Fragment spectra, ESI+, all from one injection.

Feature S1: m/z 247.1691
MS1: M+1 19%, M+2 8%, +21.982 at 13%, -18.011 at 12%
247.1691,100 C16H23O2+ (precursor);
229.1586,15 C16H21O+ (H2O lost);
215.0312,8;
215.0180,5;
211.1480,11 C16H19+ (2 H2O lost);
201.1635,6 C15H21+ (CH2O2 lost);
201.1276,6 C14H17O+ (C2H6O lost);
187.1484,12 C14H19+ (C2H4O2 lost);
187.1119,8 C13H15O+ (C3H8O lost);
185.1328,6 C14H17+ (C2H6O2 lost);
183.1169,5 C14H15+ (C2H8O2 lost);
177.1273,7 C12H17O+ (C4H6O lost);
169.1011,10 C13H13+ (C3H10O2 lost);
161.0960,8 C11H13O+ (C5H10O lost);
159.1169,12 C12H15+ (C4H8O2 lost);
149.0960,7 C10H13O+ (C6H10O lost);
147.1169,9 C11H15+ (C5H8O2 lost);
145.1012,32 C11H13+ (C5H10O2 lost);
143.0856,7 C11H11+ (C5H12O2 lost);
133.1013,24 C10H13+ (C6H10O2 lost);
131.0856,16 C10H11+ (C6H12O2 lost);
129.0700,5 C10H9+ (C6H14O2 lost);
123.0806,5 C8H11O+ (C8H12O lost);
121.0648,5 C8H9O+ (C8H14O lost);
119.0858,27 C9H11+ (C7H12O2 lost);
117.0702,10 C9H9+ (C7H14O2 lost);
107.0858,7 C8H11+ (C8H12O2 lost);
105.0703,28 C8H9+ (C8H14O2 lost);
95.0860,11 C7H11+ (C9H12O2 lost);
93.0704,11 C7H9+ (C9H14O2 lost);
91.0547,26 C7H7+ (C9H16O2 lost);
81.0705,13 C6H9+ (C10H14O2 lost);
79.0549,11 C6H7+ (C10H16O2 lost);
71.0498,10 C4H7O+ (C12H16O lost);
69.0706,8 C5H9+ (C11H14O2 lost);
67.0549,10 C5H7+ (C11H16O2 lost)
What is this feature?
Ion formula C16H23O2+; adduct and structure open. RT 1.5 min. CE 35.

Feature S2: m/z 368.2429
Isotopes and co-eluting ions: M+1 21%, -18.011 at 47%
217.1072,8 C10H17O5+ (C10H17N lost);
201.0758,6 C9H13O5+ (C11H21N lost);
175.1328,8 C9H19O3+ (C11H15NO2 lost);
149.0963,8 C10H13O+;
147.0804,9 C10H11O+;
135.0804,6 C9H11O+;
133.1013,6 C10H13+;
131.0857,9 C10H11+;
129.0700,7 C10H9+;
123.0805,6 C8H11O+;
121.1010,7 C9H13+;
121.0647,6 C8H9O+;
119.0858,8 C9H11+;
118.0947,11;
117.0912,24 C6H13O2+;
117.0701,7 C9H9+;
115.0756,5 C6H11O2+;
114.0917,7;
109.1014,6 C8H13+;
109.0652,10 C7H9O+;
107.0858,8 C8H11+;
105.0703,14 C8H9+;
101.0601,67 C5H9O2+;
99.0444,21 C5H7O2+;
95.0860,8 C7H11+;
95.0497,7 C6H7O+;
93.0703,13 C7H9+;
91.0548,10 C7H7+;
89.0601,13;
81.0705,12 C6H9+;
79.0549,10 C6H7+;
71.0498,8 C4H7O+;
67.0549,10 C5H7+;
62.0607,6;
60.0532,13;
59.0499,100 C3H7O+
Identity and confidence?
Ion C20H34NO5+, likely [M+NH4]+ of C20H30O5; structure open. RT 1.5 min. CE 35.

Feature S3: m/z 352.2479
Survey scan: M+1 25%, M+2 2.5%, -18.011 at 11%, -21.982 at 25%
299.2002,9;
289.1800,17 C18H25O3+ (C2H9NO lost);
185.0446,10;
171.1168,10 C13H15+ (C7H19NO4 lost);
159.1171,11 C12H15+ (C8H19NO4 lost);
145.1012,13 C11H13+;
143.0853,18 C11H11+;
141.0700,10 C11H9+;
135.0807,10 C9H11O+;
133.1013,11 C10H13+;
133.0651,10 C9H9O+;
131.0857,25 C10H11+;
129.0699,16 C10H9+;
121.1014,11 C9H13+;
121.0650,11 C8H9O+;
119.0858,17 C9H11+;
117.0702,22 C9H9+;
115.0757,10 C6H11O2+;
113.0601,11 C6H9O2+;
109.1015,12 C8H13+;
107.0858,10 C8H11+;
105.0703,19 C8H9+;
99.0445,100 C5H7O2+;
97.0653,9 C6H9O+;
95.0859,17 C7H11+;
95.0497,10 C6H7O+;
93.0704,19 C7H9+;
91.0548,15 C7H7+;
87.0446,35 C4H7O2+;
81.0706,33 C6H9+;
79.0548,18 C6H7+;
73.0291,9 C3H5O2+;
69.0706,14 C5H9+;
67.0550,13 C5H7+;
59.0499,15 C3H7O+;
57.0343,17 C3H5O+
Annotation?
Ion C20H34NO4+, likely [M+NH4]+ of C20H30O4; structure open. RT 1.6 min. CE 35.

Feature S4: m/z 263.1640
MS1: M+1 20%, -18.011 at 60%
263.1643,100 C16H23O3+ (precursor);
245.1536,57 C16H21O2+ (H2O lost);
227.1430,20 C16H19O+ (2 H2O lost);
217.1586,14 C15H21O+ (CH2O2 lost);
216.0026,16;
199.1482,19 C15H19+ (CH2O2 + H2O lost);
177.1275,19 C12H17O+ (C4H6O2 lost);
175.1117,15 C12H15O+ (C4H8O2 lost);
161.0962,38 C11H13O+ (C5H10O2 lost);
157.1011,23 C12H13+ (C4H10O3 lost);
149.0962,19 C10H13O+ (C6H10O2 lost);
147.0805,43 C10H11O+ (C6H12O2 lost);
145.1012,15 C11H13+ (C5H10O3 lost);
143.0856,23 C11H11+ (C5H12O3 lost);
135.0805,31 C9H11O+ (C7H12O2 lost);
133.1012,28 C10H13+ (C6H10O3 lost);
131.0856,31 C10H11+ (C6H12O3 lost);
129.0698,19 C10H9+ (C6H14O3 lost);
123.0806,24 C8H11O+ (C8H12O2 lost);
121.0650,47 C8H9O+ (C8H14O2 lost);
119.0858,48 C9H11+ (C7H12O3 lost);
117.0702,30 C9H9+ (C7H14O3 lost);
109.0651,30 C7H9O+ (C9H14O2 lost);
107.0859,20 C8H11+ (C8H12O3 lost);
107.0495,30 C7H7O+ (C9H16O2 lost);
105.0703,33 C8H9+ (C8H14O3 lost);
97.0653,14 C6H9O+ (C10H14O2 lost);
95.0860,24 C7H11+ (C9H12O3 lost);
95.0496,23 C6H7O+ (C10H16O2 lost);
93.0704,71 C7H9+ (C9H14O3 lost);
91.0548,67 C7H7+ (C9H16O3 lost);
81.0705,62 C6H9+ (C10H14O3 lost);
79.0549,47 C6H7+ (C10H16O3 lost);
69.0706,14 C5H9+ (C11H14O3 lost);
69.0342,72 C4H5O+ (C12H18O2 lost);
67.0550,32 C5H7+ (C11H16O3 lost)
Which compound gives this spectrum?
Ion formula C16H23O3+; adduct and structure open. RT 1.6 min. CE 35.

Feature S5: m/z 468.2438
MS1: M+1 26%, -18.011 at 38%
451.2177,2;
433.2068,58 C20H33O10+ (H2O + NH3 lost);
415.1952,1;
389.1805,8;
371.2284,2;
357.1552,2;
355.2523,1;
345.1552,6;
323.1699,8 C14H27O8+ (C6H11NO3 lost);
301.9774,1;
261.1330,13 C12H21O6+;
235.1179,4;
229.1074,2;
217.1071,100 C10H17O5+;
215.8991,8;
199.0961,5 C10H15O4+;
173.0809,79 C8H13O4+;
171.0656,1;
155.0703,80 C8H11O3+;
147.0654,3;
133.0862,1;
129.0549,12 C6H9O3+;
127.0757,3;
113.0601,6 C6H9O2+;
111.0444,28 C6H7O2+;
104.0712,2;
101.0601,8 C5H9O2+;
99.0445,10 C5H7O2+;
89.0602,9 C4H9O2+;
89.0240,1;
87.0447,2;
85.0654,2;
83.0498,9 C5H7O+;
73.0292,3;
59.0499,1;
55.0551,4 C4H7+
Best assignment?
Ion C20H38NO11+, likely [M+NH4]+ of C20H34O11; structure open. Likely class: Carboxylic acids and derivatives. RT 1.6 min. CE 35.
Possible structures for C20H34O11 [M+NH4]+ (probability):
  O=C(O)CCCCC(=O)OCCOCCOCCOCCOC(=O)CCCCC(=O)O, p=7%
  O=C(CCCCC(=O)OCCOCCOC(=O)CCCCC(=O)OCCO)OCCO (in silico), p=5%
  other, p=88%

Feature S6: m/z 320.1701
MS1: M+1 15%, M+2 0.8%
320.1702,2 C14H26NO7+ (precursor);
303.1434,1;
116.0709,1;
99.0444,100 C5H7O2+;
72.0451,2;
55.0186,4 C3H3O+
Best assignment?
Ion formula C14H26NO7+; adduct and structure open. RT 1.6 min. CE 35.

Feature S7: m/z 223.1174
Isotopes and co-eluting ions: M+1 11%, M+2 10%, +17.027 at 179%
215.1485,6;
205.1225,4;
205.0861,2;
195.1231,16 C8H19O5+ (CO lost);
181.1008,3;
177.1121,2;
169.1010,1;
167.0703,3;
163.1117,6;
163.0752,1;
159.1169,2;
151.0965,3;
149.0237,4;
145.1011,2;
135.0806,2;
133.0859,19 C6H13O3+ (C3H6O3 lost);
130.0862,2;
125.0962,3;
125.0598,2;
123.0806,2;
121.1012,2;
119.0857,2;
109.0652,3;
107.0858,4;
107.0706,6 C4H11O3+ (C5H8O3 lost);
99.0445,2;
95.0857,2;
95.0495,2;
93.0703,2;
91.0547,1;
89.0602,50 C4H9O2+ (C5H10O4 lost);
83.0497,2;
81.0704,3;
79.0547,2;
73.0291,100 C3H5O2+ (C6H14O4 lost);
67.0549,2
Annotation?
Ion formula C9H19O6+; adduct and structure open. Likely class: Carboxylic acids and derivatives. RT 1.7 min. CE 35.

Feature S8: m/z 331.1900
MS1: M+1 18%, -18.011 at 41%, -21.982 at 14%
331.1898,100 C20H27O4+ (precursor);
313.1797,41;
313.1279,43;
255.0866,20;
201.1273,18 C14H17O+ (C6H10O3 lost);
197.0448,21;
169.0497,23 C8H9O4+ (C12H18 lost);
161.0962,47 C11H13O+ (C9H14O3 lost);
151.0391,40 C8H7O3+ (C12H20O lost);
149.0965,14 C10H13O+ (C10H14O3 lost);
147.0805,18 C10H11O+ (C10H16O3 lost);
145.1013,18 C11H13+ (C9H14O4 lost);
143.0857,22 C11H11+ (C9H16O4 lost);
135.0805,20 C9H11O+ (C11H16O3 lost);
131.0858,24 C10H11+;
129.0700,20 C10H9+;
123.0443,20 C7H7O2+;
121.0651,14 C8H9O+;
119.0858,17 C9H11+;
117.0702,27 C9H9+;
113.0601,39 C6H9O2+;
109.0652,35 C7H9O+;
107.0496,22 C7H7O+;
105.0703,23 C8H9+;
97.0653,19 C6H9O+;
95.0496,32 C6H7O+;
93.0705,22 C7H9+;
91.0548,27 C7H7+;
87.0447,23 C4H7O2+;
85.0653,15 C5H9O+;
83.0498,14 C5H7O+;
81.0705,36 C6H9+;
79.0550,26 C6H7+;
71.0499,16 C4H7O+;
67.0550,21 C5H7+;
57.0343,18 C3H5O+
What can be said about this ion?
Ion formula C20H27O4+; adduct and structure open. RT 1.7 min. CE 35.

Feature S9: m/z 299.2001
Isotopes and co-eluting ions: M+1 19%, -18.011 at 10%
299.2003,100 C20H27O2+ (precursor);
281.1898,14 C20H25O+ (H2O lost);
263.1791,7;
239.1795,5 C18H23+ (C2H4O2 lost);
229.1222,5 C15H17O2+ (C5H10 lost);
221.1326,4 C17H17+ (C3H10O2 lost);
215.1430,5 C15H19O+ (C5H8O lost);
211.1118,4 C15H15O+ (C5H12O lost);
197.1326,7 C15H17+ (C5H10O2 lost);
187.1118,6 C13H15O+ (C7H12O lost);
185.1325,8 C14H17+ (C6H10O2 lost);
183.1169,8 C14H15+ (C6H12O2 lost);
171.1168,14 C13H15+ (C7H12O2 lost);
169.1011,11 C13H13+ (C7H14O2 lost);
159.1168,5 C12H15+ (C8H12O2 lost);
157.1012,15 C12H13+ (C8H14O2 lost);
155.0856,7 C12H11+ (C8H16O2 lost);
145.1012,9 C11H13+ (C9H14O2 lost);
143.0856,14 C11H11+ (C9H16O2 lost);
141.0699,5 C11H9+ (C9H18O2 lost);
133.1013,7 C10H13+ (C10H14O2 lost);
131.0856,12 C10H11+ (C10H16O2 lost);
129.0699,13 C10H9+ (C10H18O2 lost);
121.1013,4 C9H13+ (C11H14O2 lost);
119.0858,9 C9H11+ (C11H16O2 lost);
117.0701,9 C9H9+ (C11H18O2 lost);
107.0859,6 C8H11+ (C12H16O2 lost);
105.0703,9 C8H9+ (C12H18O2 lost);
97.0652,4 C6H9O+;
95.0860,11 C7H11+;
93.0704,10 C7H9+;
91.0548,11 C7H7+;
81.0705,9 C6H9+;
79.0549,8 C6H7+;
69.0706,6 C5H9+;
67.0549,8 C5H7+
What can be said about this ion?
Ion formula C20H27O2+; adduct and structure open. RT 1.8 min. CE 35.

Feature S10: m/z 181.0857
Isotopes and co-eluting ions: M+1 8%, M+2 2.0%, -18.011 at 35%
181.0860,67 C10H13O3+ (precursor);
166.0779,5;
165.0701,2;
163.1113,4;
163.0754,34 C10H11O2+ (H2O lost);
145.1012,2;
145.0647,3;
140.9910,2;
139.0755,4 C8H11O2+ (C2H2O lost);
135.1171,4;
135.0805,25 C9H11O+ (CH2O2 lost);
125.0597,2;
123.0806,4 C8H11O+ (C2H2O2 lost);
121.1014,7;
121.0650,100 C8H9O+ (C2H4O2 lost);
117.0701,8 C9H9+ (CH2O2 + H2O lost);
111.0808,2;
111.0444,14 C6H7O2+ (C4H6O lost);
109.0650,3;
107.0859,8 C8H11+ (C2H2O3 lost);
107.0495,9 C7H7O+ (C3H6O2 lost);
105.0704,2;
97.0289,11 C5H5O2+ (C5H8O lost);
95.0860,2;
95.0497,4;
93.0704,9 C7H9+ (C3H4O3 lost);
91.0548,5 C7H7+ (C3H6O3 lost);
83.0497,2;
81.0705,5 C6H9+ (C4H4O3 lost);
81.0341,3;
79.0549,13 C6H7+ (C4H6O3 lost);
71.0498,3;
69.0342,2;
67.0549,3;
57.0342,2;
55.0186,6 C3H3O+ (C7H10O2 lost)
Identity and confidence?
Ion formula C10H13O3+; adduct and structure open. RT 1.8 min. CE 35.

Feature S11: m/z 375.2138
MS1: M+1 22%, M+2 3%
375.2140,100 C20H32NaO5+ (precursor);
357.2042,7 C20H30NaO4+ (H2O lost);
339.1935,1;
322.1754,1;
181.0496,1 C9H9O4+ (C11H23NaO lost);
147.0470,1;
145.0680,2;
131.0852,1 C10H11+;
125.0600,1 C7H9O2+;
119.0857,1 C9H11+;
113.0600,1 C6H9O2+;
109.1014,1 C8H13+;
109.0652,1 C7H9O+;
99.0445,4 C5H7O2+;
96.0159,1;
95.0163,2;
91.0547,1 C7H7+;
89.0602,1;
83.0497,1 C5H7O+;
81.0704,1 C6H9+;
79.0549,1 C6H7+;
73.0289,1 C3H5O2+;
67.0549,1 C5H7+;
55.0187,1 C3H3O+
Which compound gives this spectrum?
Ion C20H32NaO5+, likely [M+Na]+ of C20H32O5; structure open. Likely class: Prenol lipids. RT 1.8 min. CE 35.
Possible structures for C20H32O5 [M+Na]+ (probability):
  Prostaglandin E2, CCCCCC(O)C=CC1C(O)CC(=O)C1CC=CCCCC(=O)O, p=30%
  PGI2, CCCCCC(O)C=CC1C(O)CC2OC(=CCCCC(=O)O)CC21, p=13%
  Capillolide, C=C1C(=O)OC2(C)CCC1CC(O)C(C)(O)CCC=C(C)CCC2O, p=9%
  C=C(CCC=C(CO)CCC=C(C)CO)C(=O)CCC(=CCO)CO, p=8%
  sinuflexolide, C=C1C(=O)OC2CC1CCC(C)(O)C(O)CCC(C)=CCCC2(C)O, p=5%
  other, p=35%

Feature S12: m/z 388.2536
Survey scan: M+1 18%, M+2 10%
388.2548,3 C16H38NO9+ (precursor);
371.2277,56 C16H35O9+ (NH3 lost);
327.2018,3;
301.9985,1;
283.1750,4 C12H27O7+ (piece *OCCOCCOCCOCCOCCOCCO);
239.1487,3;
221.1384,3;
217.8437,5;
177.1123,24 C8H17O4+ (piece *CCOCCOCCOCCO);
147.1019,1;
135.0804,2;
133.0861,59 C6H13O3+ (piece *CCOCCOCCO);
131.0704,1;
130.0864,3;
114.0916,4;
113.0601,1;
109.0651,1;
107.0707,5 C4H11O3+ (piece *OCCOCCO);
105.0703,1;
103.0757,2;
99.0445,6 C5H7O2+;
95.0497,1;
89.0603,100 C4H9O2+ (piece *CCOCCO);
87.0447,7 C4H7O2+;
86.0971,2;
81.0705,1;
81.0341,2;
79.0549,1;
73.0292,1;
71.0499,1;
69.0706,1;
59.0499,2
Best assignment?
Best structure, with high confidence: Octaethylene glycol, OCCOCCOCCOCCOCCOCCOCCOCCO (C16H34O9, [M+NH4]+). Likely class: Organooxygen compounds. RT 1.9 min. CE 35.
Possible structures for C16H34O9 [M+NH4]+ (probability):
  Octaethylene glycol, OCCOCCOCCOCCOCCOCCOCCOCCO, p=90%
  other, p=10%

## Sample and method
Acquired on: Q Exactive
Sample metadata: dose: 90 nM; material: marine particulate matter on filter; method: HILIC positive mode DDA; time: 96 hours; treatment: 13C7,15N-labelled homarine; setting: Puget Sound seawater, 8 m depth, summer; latitude and longitude as deposited: 48.15 N, 123.01 W
Study: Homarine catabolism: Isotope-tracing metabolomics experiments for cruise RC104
